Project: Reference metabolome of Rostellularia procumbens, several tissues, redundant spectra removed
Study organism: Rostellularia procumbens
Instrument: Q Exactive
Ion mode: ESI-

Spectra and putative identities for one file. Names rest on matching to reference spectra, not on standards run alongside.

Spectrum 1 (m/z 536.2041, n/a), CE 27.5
504.178, 100 C27H26N3O7- loss of CH4O / 460.188, 92 C26H26N3O5- loss of C2H4O3 / 152.072, 57 C8H10NO2- / 295.109, 48 C17H15N2O3- / 188.072, 25 C11H10NO2- / 122.061, 24 C7H8NO- / 536.204, 23 precursor / 307.109, 16 C18H15N2O3- / 253.098, 14 C15H13N2O2- / 134.061, 12 C8H8NO- / 80.051, 10 C5H6N- / 180.067, 9 C9H10NO3- / 227.119, 8 C14H15N2O- / 267.113, 6 C16H15N2O2-
Annotation: C28H30N3O8-; most likely C28H31N3O8 as [M-H]-. No structure assigned. Estimated probability 0.97.

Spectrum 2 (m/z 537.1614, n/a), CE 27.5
153.019, 100 C7H5O4- / 135.009, 41 / 109.029, 26 C6H5O2- / 91.019, 15 / 429.104, 9 C18H21O12- loss of C7H8O / 537.158, 7 precursor / 59.014, 6 C2H3O2-
Annotation: C25H29O13-; most likely C25H30O13 as [M-H]-. No structure assigned. Estimated probability 1.00.
Structure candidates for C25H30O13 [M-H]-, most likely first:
- O=C(OCc1ccccc1)c1c(O)cccc1OC1OC(COC2OCC(O)(CO)C2O)C(O)C(O)C1O 0.08
- O=C(OCc1ccccc1)c1c(O)cccc1OC1OC(CO)C(O)C(O)C1OC1OCC(O)(CO)C1O 0.06
- not listed 0.86

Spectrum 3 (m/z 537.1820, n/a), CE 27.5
293.088, 100 C11H17O9- / 89.024, 99 C3H5O3- / 59.014, 78 C2H3O2- / 71.014, 73 C3H3O2- / 125.024, 44 C6H5O3- / 153.019, 31 C7H5O4- / 233.066, 28 C9H13O7- / 101.025, 21 C4H5O3- / 149.046, 19 C5H9O5- / 168.043, 19 C8H8O4-• / 99.009, 16 C4H3O3- / 73.029, 14 C3H5O2- / 85.029, 13 C4H5O2- / 191.056, 12 C7H11O6-
Annotation: C22H33O15-; most likely C20H30O13 as [M+CH3COO]-. No structure assigned. Likely class: Organooxygen compounds. Estimated probability 0.97.
Structure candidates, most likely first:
- Kelampayoside A, COc1cc(OC2OC(COC3OCC(O)(CO)C3O)C(O)C(O)C2O)cc(OC)c1OC as [M+CH3COO]- 0.13
- COc1cc(COC2OC(COC3OCC(O)(CO)C3O)C(O)C(O)C2O)cc(OC)c1OC as [M+HCOO]- 0.03
- COc1cc(OC)c(OC2OC(COC3OCC(O)(CO)C3O)C(O)C(O)C2O)c(OC)c1 as [M+CH3COO]- 0.03
- not listed 0.81

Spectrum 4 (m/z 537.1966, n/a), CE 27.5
537.201, 100 precursor / 59.014, 92 C2H3O2- / 375.182, 55 C21H27O6- loss of C5H6O6 / 167.035, 43 C8H7O4- / 71.014, 29 C3H3O2- / 387.166, 28 C18H27O9- loss of C8H6O3 / 153.019, 25 C7H5O4- / 209.046, 24 C10H9O5- / 101.024, 22 C4H5O3- / 121.030, 18 C7H5O2- / 89.024, 16 C3H5O3- / 123.045, 16 C7H7O2- / 85.029, 16 C4H5O2- / 165.055, 14 C9H9O3-
Annotation: C26H33O12-; most likely C26H34O12 as [M-H]-. No structure assigned. Estimated probability 0.96.
Structure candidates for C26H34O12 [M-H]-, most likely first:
- COc1cc(C(=O)OCC2OC(OCCC=CCC3C(=O)CCC3CC(=O)O)C(O)C(O)C2O)ccc1O (in silico) 0.11
- COc1cc(C(=O)OCC2OC(OC(C)C=CCC3C(=O)CCC3CC(=O)O)C(O)C(O)C2O)ccc1O (in silico) 0.03
- not listed 0.86

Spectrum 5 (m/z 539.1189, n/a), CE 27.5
335.056, 100 C19H11O6- / 291.066, 36 C18H11O4- / 245.061, 11 C17H9O2- / 263.071, 9 C17H11O3- / 290.059, 8 / 243.045, 6 / 262.063, 6 / 59.014, 6 C2H3O2- / 217.066, 5 C16H9O- / 261.056, 5 C17H9O3- / 274.064, 5
Annotation: C27H23O12-; most likely C27H24O12 as [M-H]-. No structure assigned. Estimated probability 0.98.
Structure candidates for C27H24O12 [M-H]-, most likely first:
- CC(=O)OC1C(O)C(CO)OC(Oc2c(O)ccc3cc4c(c(-c5ccc6c(c5)OCO6)c23)COC4=O)C1O (in silico) 0.05
- CC(=O)OC1C(CO)OC(Oc2c(O)ccc3cc4c(c(-c5ccc6c(c5)OCO6)c23)COC4=O)C(O)C1O (in silico) 0.04
- CC(=O)OC1C(Oc2c(O)ccc3cc4c(c(-c5ccc6c(c5)OCO6)c23)COC4=O)OC(CO)C(O)C1O (in silico) 0.03
- not listed 0.88

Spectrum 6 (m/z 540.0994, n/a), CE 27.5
61.988, 100 / 477.104, 87 / 314.043, 40 C16H10O7-• / 271.025, 18 / 243.030, 17 C13H7O5- / 285.041, 11 C15H9O6- / 315.051, 8 C16H11O7- / 59.014, 7 C2H3O2- / 257.046, 6 C14H9O5- / 299.020, 6 / 286.048, 4
Annotation: Formula only (level 4): ion C22H22NO15-; adduct uncertain.

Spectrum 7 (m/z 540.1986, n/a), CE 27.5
152.072, 100 C8H10NO2- / 192.067, 64 C10H10NO3- / 357.145, 56 C19H21N2O5- loss of C8H9NO4 / 122.061, 45 C7H8NO- / 325.119, 33 C18H17N2O4- / 160.040, 27 C9H6NO2- / 138.056, 17 C7H8NO2- / 508.172, 17 C26H26N3O8- loss of CH4O / 464.183, 16 C25H26N3O6- loss of C2H4O3 / 190.051, 12 C10H8NO3- / 355.129, 12 C16H21NO8-• / 540.198, 9 precursor / 107.038, 9 / 59.014, 9 C2H3O2-
Annotation: C27H30N3O9-; most likely C27H31N3O9 as [M-H]-. No structure assigned. Estimated probability 0.93.

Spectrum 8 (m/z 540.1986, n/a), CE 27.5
152.072, 100 C8H10NO2- / 192.067, 64 C10H10NO3- / 357.145, 56 C19H21N2O5- loss of C8H9NO4 / 122.061, 45 C7H8NO- / 325.119, 33 C18H17N2O4- / 160.040, 27 C9H6NO2- / 138.056, 17 C7H8NO2- / 508.172, 17 C26H26N3O8- loss of CH4O / 464.183, 16 C25H26N3O6- loss of C2H4O3 / 190.051, 12 C10H8NO3- / 355.129, 12 C16H21NO8-• / 540.198, 9 precursor / 107.038, 9 / 59.014, 9 C2H3O2-
Annotation: C27H30N3O9-; most likely C27H31N3O9 as [M-H]-. No structure assigned. Estimated probability 0.93.

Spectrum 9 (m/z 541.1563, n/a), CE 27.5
174.032, 100 C10H6O3-• / 379.103, 39 C18H19O9- loss of C6H10O5 / 173.024, 29 / 541.156, 28 precursor / 175.040, 23 C10H7O3- / 337.093, 19 C16H17O8- / 187.040, 8 C11H7O3- / 145.030, 5 C9H5O2- / 59.014, 5 C2H3O2-
Annotation: C24H29O14-; most likely C24H30O14 as [M-H]-. No structure assigned. Likely class: Organooxygen compounds. Estimated probability 0.99.

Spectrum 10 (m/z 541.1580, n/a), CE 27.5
174.032, 100 C10H6O3-• / 175.040, 42 C10H7O3- / 337.093, 40 C16H17O8- / 173.024, 28 / 541.155, 26 precursor / 379.103, 20 C18H19O9- loss of C6H10O5 / 187.040, 12 C11H7O3- / 493.198, 7 / 145.029, 6 C9H5O2- / 59.014, 5 C2H3O2-
Annotation: C24H29O14-; most likely C24H30O14 as [M-H]-. No structure assigned. Likely class: Organooxygen compounds. Estimated probability 0.99.

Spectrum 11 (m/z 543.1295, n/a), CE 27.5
334.048, 100 C19H10O6-• / 335.055, 46 / 209.082, 37 C11H13O4- / 305.046, 31 / 291.066, 26 C18H11O4- / 233.061, 18 C16H9O2- / 290.058, 17 C18H10O4-• / 261.056, 16 C17H9O3- / 262.063, 14 C17H10O3-• / 245.060, 11 C17H9O2- / 194.058, 11 C10H10O4-• / 162.839, 8 / 263.071, 8 C17H11O3- / 289.050, 8
Annotation: C30H23O10-; most likely C30H24O10 as [M-H]-. No structure assigned. Estimated probability 0.99.

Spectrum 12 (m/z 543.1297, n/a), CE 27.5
334.048, 100 C19H10O6-• / 335.056, 41 C19H11O6- / 209.082, 33 C11H13O4- / 305.046, 28 / 233.061, 21 C16H9O2- / 291.066, 21 C18H11O4- / 261.056, 19 C17H9O3- / 290.058, 17 C18H10O4-• / 262.063, 14 C17H10O3-• / 245.060, 11 C17H9O2- / 194.059, 10 C10H10O4-• / 263.071, 8 / 179.035, 7 C9H7O4- / 289.050, 6
Annotation: C30H23O10-; most likely C30H24O10 as [M-H]-. No structure assigned. Estimated probability 0.99.

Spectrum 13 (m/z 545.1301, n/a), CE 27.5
59.014, 100 C2H3O2- / 89.024, 58 C3H5O3- / 71.014, 52 C3H3O2- / 321.077, 32 C19H13O5- / 101.024, 26 C4H5O3- / 119.035, 23 C4H7O4- / 113.025, 20 C5H5O3- / 85.029, 12 C4H5O2- / 78.919, 8 / 292.074, 8 / 161.046, 5 C6H9O5-
Annotation: The ion is C26H25O13-. Estimated probability 0.90.

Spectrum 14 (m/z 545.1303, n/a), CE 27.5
59.014, 100 C2H3O2- / 71.014, 61 C3H3O2- / 89.024, 53 C3H5O3- / 191.056, 43 C7H11O6- / 101.024, 40 C4H5O3- / 85.030, 36 C4H5O2- / 149.046, 32 C5H9O5- / 204.043, 25 C11H8O4-• / 193.050, 23 C10H9O4- / 99.009, 21 C4H3O3- / 173.045, 19 C7H9O5- / 61.988, 19 / 113.024, 17 C5H5O3- / 73.029, 16 C3H5O2-
Annotation: Tentative composition C26H25O13-. Estimated probability 0.82.

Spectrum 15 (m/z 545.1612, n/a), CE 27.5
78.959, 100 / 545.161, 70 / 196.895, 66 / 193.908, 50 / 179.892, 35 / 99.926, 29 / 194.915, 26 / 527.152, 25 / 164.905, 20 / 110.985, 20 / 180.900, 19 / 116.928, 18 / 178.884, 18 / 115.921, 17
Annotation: Unassigned.

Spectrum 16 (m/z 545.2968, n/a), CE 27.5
309.207, 100 C18H29O4- / 253.093, 42 C9H17O8- / 291.197, 41 C18H27O3- / 197.118, 25 C11H17O3- / 59.014, 15 C2H3O2- / 101.024, 9 C4H5O3- / 71.014, 9 C3H3O2- / 89.024, 8 C3H5O3- / 225.149, 7 C13H21O3- / 97.029, 7 C5H5O2- / 111.082, 5 C7H11O- / 113.025, 5 C5H5O3- / 171.102, 5 C9H15O3- / 211.134, 5 C12H19O3-
Annotation: The ion is C27H45O11-. Estimated probability 0.96.

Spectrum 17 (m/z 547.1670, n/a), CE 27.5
205.051, 100 C11H9O4- / 190.027, 86 C10H6O4-• / 223.061, 79 C11H11O5- / 547.167, 74 precursor / 164.048, 44 C9H8O3-• / 149.025, 41 C8H5O3- / 175.004, 32 / 265.072, 28 C13H13O6- / 59.014, 28 C2H3O2- / 71.014, 23 C3H3O2- / 89.024, 16 C3H5O3- / 101.025, 12 C4H5O3- / 161.082, 12 / 113.025, 11 C5H5O3-
Annotation: Neutral formula C23H32O15 ([M-H]-); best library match Sibiricose A1, SMILES COc1cc(C=CC(=O)OCC2OC(OC3(CO)OC(CO)C(O)C3O)C(O)C(O)C2O)cc(OC)c1O. No standard was run, so an isomer is possible. (Cinnamic acids and derivatives)

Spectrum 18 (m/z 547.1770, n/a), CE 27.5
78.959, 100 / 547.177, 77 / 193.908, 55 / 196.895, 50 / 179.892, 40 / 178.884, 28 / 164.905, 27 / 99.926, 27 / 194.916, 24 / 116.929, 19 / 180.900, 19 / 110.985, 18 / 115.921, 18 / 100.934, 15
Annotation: Not annotated.

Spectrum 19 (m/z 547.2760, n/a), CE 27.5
89.024, 100 C3H5O3- / 149.046, 85 C5H9O5- / 59.014, 80 C2H3O2- / 71.014, 51 C3H3O2- / 101.024, 39 C4H5O3- / 99.009, 33 C4H3O3- / 73.029, 23 C3H5O2- / 131.035, 19 C5H7O4- / 191.056, 19 C7H11O6- / 251.077, 9 C9H15O8- / 547.278, 9 precursor / 113.025, 6 C5H5O3- / 221.067, 6 C8H13O7- / 125.025, 5 C6H5O3-
Annotation: The ion is C26H43O12-. Estimated probability 0.99.

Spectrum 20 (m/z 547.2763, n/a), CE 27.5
89.024, 100 C3H5O3- / 149.046, 79 C5H9O5- / 59.014, 73 C2H3O2- / 71.014, 46 C3H3O2- / 101.024, 39 C4H5O3- / 99.009, 31 C4H3O3- / 131.035, 19 C5H7O4- / 73.029, 19 C3H5O2- / 191.056, 17 C7H11O6- / 547.278, 9 precursor / 251.077, 9 C9H15O8- / 113.024, 8 C5H5O3- / 85.030, 6 C4H5O2- / 221.067, 6 C8H13O7-
Annotation: The ion is C26H43O12-. Estimated probability 0.99.

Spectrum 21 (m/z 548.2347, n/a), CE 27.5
61.988, 100 / 59.014, 16 C2H3O2- / 73.029, 7 C3H5O2- / 101.024, 7 C4H5O3-
Annotation: Tentative composition C24H38NO13-. Estimated probability 0.57.

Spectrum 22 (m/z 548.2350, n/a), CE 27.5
61.988, 100 / 59.014, 44 C2H3O2-
Annotation: Tentative composition C24H38NO13-. Estimated probability 0.57.

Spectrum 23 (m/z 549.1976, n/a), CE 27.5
387.145, 100 C21H23O7- loss of C6H10O5 / 151.040, 52 C8H7O3- / 136.017, 36 C7H4O3-• / 181.051, 33 C9H9O4- / 166.027, 22 C8H6O4-• / 357.098, 13 C19H17O7- loss of C8H16O5 / 372.122, 8 / 59.014, 8 C2H3O2- / 151.004, 7 / 137.025, 6 C7H5O3- / 71.014, 5 C3H3O2- / 284.033, 5
Annotation: C27H33O12-; most likely C27H34O12 as [M-H]-. No structure assigned. Likely class: Lignan glycosides. Estimated probability 1.00.
Structure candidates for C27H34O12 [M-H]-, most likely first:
- Eucommin A, COc1cc(C2OCC3C(c4cc(OC)c(OC5OC(CO)C(O)C(O)C5O)c(OC)c4)OCC23)ccc1O 0.16
- Isoeucommin A, COc1cc(C2OCC3C(c4cc(OC)c(O)c(OC)c4)OCC23)ccc1OC1OC(CO)C(O)C(O)C1O 0.06
- not listed 0.78

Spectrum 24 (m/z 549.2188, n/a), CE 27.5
549.220, 100 precursor / 59.014, 42 C2H3O2- / 71.014, 21 C3H3O2- / 89.024, 18 C3H5O3- / 101.025, 16 C4H5O3- / 195.066, 11 C10H11O4- / 85.030, 9 C4H5O2- / 113.025, 9 C5H5O3- / 161.046, 7 C6H9O5- / 119.035, 7 C4H7O4- / 180.043, 7 C9H8O4-• / 221.066, 6 C8H13O7- / 73.029, 6 C3H5O2- / 131.035, 5 C5H7O4-
Annotation: The ion is C24H37O14-. Likely class: Fatty Acyls. Estimated probability 1.00.

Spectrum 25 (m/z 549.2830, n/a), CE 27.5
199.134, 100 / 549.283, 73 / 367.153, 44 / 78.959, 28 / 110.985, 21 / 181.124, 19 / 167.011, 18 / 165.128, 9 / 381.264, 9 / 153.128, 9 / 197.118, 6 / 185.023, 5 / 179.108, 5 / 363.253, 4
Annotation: Unknown.

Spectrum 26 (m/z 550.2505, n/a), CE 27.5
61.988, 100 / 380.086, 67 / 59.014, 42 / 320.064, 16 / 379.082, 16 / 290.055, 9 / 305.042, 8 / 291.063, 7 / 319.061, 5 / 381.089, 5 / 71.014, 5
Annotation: Unassigned.

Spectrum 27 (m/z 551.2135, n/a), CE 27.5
59.014, 100 C2H3O2- / 89.024, 66 C3H5O3- / 71.014, 46 C3H3O2- / 371.150, 34 C21H23O6- loss of C6H12O6 / 119.035, 33 C4H7O4- / 101.024, 32 C4H5O3- / 113.025, 19 C5H5O3- / 179.056, 15 C6H11O6- / 85.030, 10 C4H5O2- / 551.214, 10 precursor / 161.046, 8 / 189.056, 7 / 143.035, 7 C6H7O4- / 190.063, 6
Annotation: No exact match. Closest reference: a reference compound, CC(C)=CCc1cc(OC2OC(CO)C(O)C(O)C2O)cc(CC=C(C)C)c1C(O)C(=O)O ([M-H]- 465.2130), shifted by +86.0004 (+C3H2O3). Likely C27H36O12, observed as [M-H]-. Treat the relationship as a lead only.

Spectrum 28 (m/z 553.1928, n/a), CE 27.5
361.129, 100 C19H21O7- loss of C7H12O6 / 373.129, 99 C20H21O7- loss of C6H12O6 / 313.108, 85 C18H17O5- / 295.061, 64 C17H11O5- / 310.085, 62 C18H14O5-• / 298.085, 61 C17H14O5-• / 325.108, 50 C19H17O5- / 240.043, 47 C14H8O4-• / 283.061, 22 C16H11O5- / 267.066, 19 C16H11O4- / 255.066, 11 C15H11O4- / 343.119, 9 C19H19O6- / 270.089, 7 / 239.071, 6 C15H11O3-
Annotation: C26H33O13-; most likely C26H34O13 as [M-H]-. No structure assigned. Estimated probability 1.00.

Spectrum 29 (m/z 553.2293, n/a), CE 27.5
553.229, 100 precursor / 391.176, 54 C21H27O7- loss of C6H10O5 / 59.014, 24 C2H3O2- / 71.014, 15 C3H3O2- / 376.153, 13 C20H24O7-• / 195.066, 11 C10H11O4- / 101.024, 11 C4H5O3- / 137.024, 10 C7H5O3- / 181.051, 9 C9H9O4- / 89.024, 7 C3H5O3- / 85.029, 7 C4H5O2- / 165.056, 5 C9H9O3- / 113.025, 5 C5H5O3- / 73.029, 4 C3H5O2-
Annotation: Formula C27H38O12 ([M-H]-), rings plus double bonds: 9. No structure assigned.

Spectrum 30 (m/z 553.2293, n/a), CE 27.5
391.176, 100 C21H27O7- loss of C6H10O5 / 376.153, 20 C20H24O7-• / 137.024, 19 C7H5O3- / 195.066, 14 C10H11O4- / 361.129, 11 C19H21O7- loss of C8H16O5 / 181.051, 9 C9H9O4- / 165.056, 9 C9H9O3- / 331.119, 6 C18H19O6- / 93.035, 6 C6H5O- / 139.040, 6 C7H7O3- / 138.032, 5 / 125.025, 4 C6H5O3- / 122.037, 4 / 392.178, 4
Annotation: C27H37O12-; most likely C27H38O12 as [M-H]-. No structure assigned. Likely class: Lignan glycosides. Estimated probability 0.99.

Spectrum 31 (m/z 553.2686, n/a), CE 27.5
553.268, 100 precursor / 80.965, 60 HO3S- / 471.348, 46 / 225.007, 15 C6H9O7S- / 94.981, 14 CH3O3S- / 164.987, 9 C4H5O5S- / 79.957, 9 / 61.988, 6 / 71.014, 6 C3H3O2- / 152.986, 6 C3H5O5S- / 148.991, 5 C4H5O4S- / 78.986, 5 CH3O2S- / 134.976, 5 C3H3O4S- / 125.024, 4 C6H5O3-
Annotation: The ion is C25H45O11S-. Likely class: Glycerolipids. Estimated probability 0.99.

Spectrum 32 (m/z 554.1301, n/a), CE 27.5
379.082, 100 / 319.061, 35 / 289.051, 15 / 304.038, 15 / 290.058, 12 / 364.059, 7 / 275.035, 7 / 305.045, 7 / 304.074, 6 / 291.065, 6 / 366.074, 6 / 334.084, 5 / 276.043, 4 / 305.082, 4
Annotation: Not annotated.

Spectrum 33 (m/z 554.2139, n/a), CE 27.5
522.188, 100 C27H28N3O8- loss of CH4O / 152.072, 95 C8H10NO2- / 446.172, 81 C25H24N3O5- loss of C3H8O4 / 281.093, 79 C16H13N2O3- / 122.061, 53 C7H8NO- / 490.162, 44 C26H24N3O7- loss of C2H8O2 / 293.093, 44 C17H13N2O3- / 478.199, 31 C26H28N3O6- loss of C2H4O3 / 116.929, 20 / 266.069, 17 C15H10N2O3-• / 107.038, 14 C6H5NO-• / 313.119, 11 / 237.103, 9 C15H13N2O- / 265.062, 8 C15H9N2O3-
Annotation: C28H32N3O9-; most likely C28H33N3O9 as [M-H]-. No structure assigned. Estimated probability 0.93.
